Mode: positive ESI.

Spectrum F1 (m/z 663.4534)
- 25-100%: 663.4529 [precursor],607.3902 [C38H56O4P+],551.3288 [C34H48O4P+],495.2650 [C30H40O4P+]
- 5-25%: 439.2030 [C26H32O4P+]
- 0-5%: 383.1405 [C22H24O4P+]
Interpretation: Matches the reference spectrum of Tris(2,4-di-tert-butylphenyl)phosphate. Formula C42H63O4P, ion [M+H]+, structure CC(C)(C)c1cc(C(C)(C)C)ccc1OP(=O)(Oc1ccc(C(C)(C)C)cc1C(C)(C)C)Oc1ccc(C(C)(C)C)cc1C(C)(C)C. (Organic acids and derivatives / Organic phosphoric acids and derivatives). Retention time: 451 s.

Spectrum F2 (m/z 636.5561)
- 25-100%: 601.5184 [C39H69O4+],339.2898 [C21H39O3+],636.5558 [precursor],337.2738 [C21H37O3+],619.5293 [C39H71O5+]
Interpretation: Level 3: DG 18:1_18:2 | C39H70O5 | [M+NH4]+. Double-bond positions are not determined. Retention time: 456 s.

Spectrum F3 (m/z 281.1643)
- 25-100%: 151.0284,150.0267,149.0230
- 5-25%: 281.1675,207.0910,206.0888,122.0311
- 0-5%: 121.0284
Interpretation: Not annotated. Retention time: 467 s.

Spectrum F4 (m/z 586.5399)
- 25-100%: 551.5020 [C35H67O4+],313.2733 [C19H37O3+]
- 5-25%: 586.5386 [precursor]
Interpretation: Level 3: DG 16:0_16:0 | C35H68O5 | [M+NH4]+. Retention time: 475 s.

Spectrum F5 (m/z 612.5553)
- 25-100%: 577.5195 [C37H69O4+],313.2741 [C19H37O3+],339.2897 [C21H39O3+],612.5568 [precursor]
- 5-25%: 595.5315 [C37H71O5+]
Interpretation: [M+NH4]+ of DG 16:0_18:1, C37H70O5 (rule-based lipid annotation). Double-bond positions are not determined. Retention time: 475 s.

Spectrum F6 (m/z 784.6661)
- 25-100%: 766.6517 [C46H88NO7+],604.5990 [C40H78NO2+],784.6662 [precursor]
- 5-25%: 184.0723 [C9H12O4+•],264.2699,586.5906 [C40H76NO+],622.6283 [C44H80N+]
Interpretation: Ion C46H90NO8+, likely [M+H]+ of C46H89NO8; structure open. Class: Sphingolipids. Retention time: 476 s.

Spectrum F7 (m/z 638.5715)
- 25-100%: 339.2888 [C21H39O3+],603.5337 [C39H71O4+],638.5716 [precursor]
- 5-25%: 621.5452 [C39H73O5+]
Interpretation: [M+NH4]+ of DG 18:1_18:1, C39H72O5 (rule-based lipid annotation). Double-bond positions are not determined. Retention time: 480 s.

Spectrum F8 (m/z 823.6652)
- 25-100%: 823.6661 [precursor]
- 5-25%: 764.5928 [C43H84NNaO6P+],640.5996
Interpretation: Ion C46H93N2NaO6P+, likely [M+Na]+ of C46H93N2O6P; structure open. Class: Sphingolipids. Retention time: 480 s.

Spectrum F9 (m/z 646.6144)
- 25-100%: 628.6009 [C42H78NO2+],646.6162 [precursor]
- 5-25%: 264.2649,262.2524 [C18H32N+],610.5988,282.2775 [C18H36NO+],280.2654
Interpretation: Ion formula C42H80NO3+; adduct and structure open. Class: Sphingolipids. Retention time: 488 s.

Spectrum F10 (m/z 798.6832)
- 25-100%: 780.6704 [C47H90NO7+],618.6179 [C41H80NO2+]
- 5-25%: 264.2674 [C18H34N+],600.6131,739.5655,636.6379
- 0-5%: 250.2509 [C17H32N+]
Interpretation: Ion C47H92NO8+, likely [M+H]+ of C47H91NO8; structure open. Class: Sphingolipids. Retention time: 489 s.

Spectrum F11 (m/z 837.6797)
- 25-100%: 837.6799 [precursor]
- 5-25%: 778.6070 [C44H86NNaO6P+],654.6141
Interpretation: Lipid SM 42:1;O2 (C47H95N2O6P, [M+Na]+); chains and positions are not fixed. Retention time: 494 s.

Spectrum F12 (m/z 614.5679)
- 25-100%: 579.5344 [C37H71O4+],614.5733 [precursor],341.3039 [C21H41O3+],313.2732 [C19H37O3+]
- 5-25%: 327.2904 [C20H39O3+],597.5469
Interpretation: Tentative: DG 16:0_18:0 (C37H72O5, [M+NH4]+). Class: diacylglycerol. Retention time: 498 s.

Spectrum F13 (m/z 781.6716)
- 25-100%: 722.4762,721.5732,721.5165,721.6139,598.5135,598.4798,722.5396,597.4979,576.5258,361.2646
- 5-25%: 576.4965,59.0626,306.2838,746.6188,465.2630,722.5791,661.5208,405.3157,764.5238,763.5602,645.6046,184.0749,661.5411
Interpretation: No annotation. Retention time: 504 s.

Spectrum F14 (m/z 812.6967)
- 25-100%: 794.6860 [C48H92NO7+],632.6320 [C42H82NO2+]
- 5-25%: 264.2675 [C18H34N+],614.6262 [C42H80NO+],184.0740,650.6492
- 0-5%: 627.5330
Interpretation: Ion C48H94NO8+, likely [M+H]+ of C48H93NO8; structure open. Class: Sphingolipids. Retention time: 504 s.

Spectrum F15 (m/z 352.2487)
- 25-100%: 74.0972 [C4H12N+],352.2519
- 5-25%: 279.0969
Interpretation: Ion formula C20H34NO4+; adduct and structure open. Retention time: 506 s.

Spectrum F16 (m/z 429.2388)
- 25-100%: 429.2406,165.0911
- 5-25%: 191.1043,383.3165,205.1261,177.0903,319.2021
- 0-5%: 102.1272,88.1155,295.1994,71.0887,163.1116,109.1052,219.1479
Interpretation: No annotation. Retention time: 506 s.

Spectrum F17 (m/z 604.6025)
- 25-100%: 604.6027 [precursor],264.2677 [C18H34N+]
- 5-25%: 586.5907 [C40H76NO+],282.2776 [C18H36NO+]
- 0-5%: 252.2673 [C17H34N+],574.5931 [C39H76NO+]
Interpretation: Ion formula C40H78NO2+; adduct and structure open. Class: Sphingolipids. Retention time: 506 s.

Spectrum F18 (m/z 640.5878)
- 25-100%: 605.5508 [C39H73O4+],341.3050 [C21H41O3+],339.2894 [C21H39O3+],640.5874 [precursor]
- 5-25%: 623.5568 [C39H75O5+]
Interpretation: diacylglycerol; DG 18:0_18:1; C39H74O5; [M+NH4]+. Double-bond positions are not determined. Retention time: 506 s.

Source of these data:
Sample origin: Homo sapiens
Study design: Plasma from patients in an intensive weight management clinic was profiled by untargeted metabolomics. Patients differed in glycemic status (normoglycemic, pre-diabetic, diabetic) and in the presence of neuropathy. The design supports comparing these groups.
Sample metadata: neuropathy: Neuropathy; material: plasma; method: reversed-phase LC-MS QTOF positive mode; clinical group: Diabetic
Project: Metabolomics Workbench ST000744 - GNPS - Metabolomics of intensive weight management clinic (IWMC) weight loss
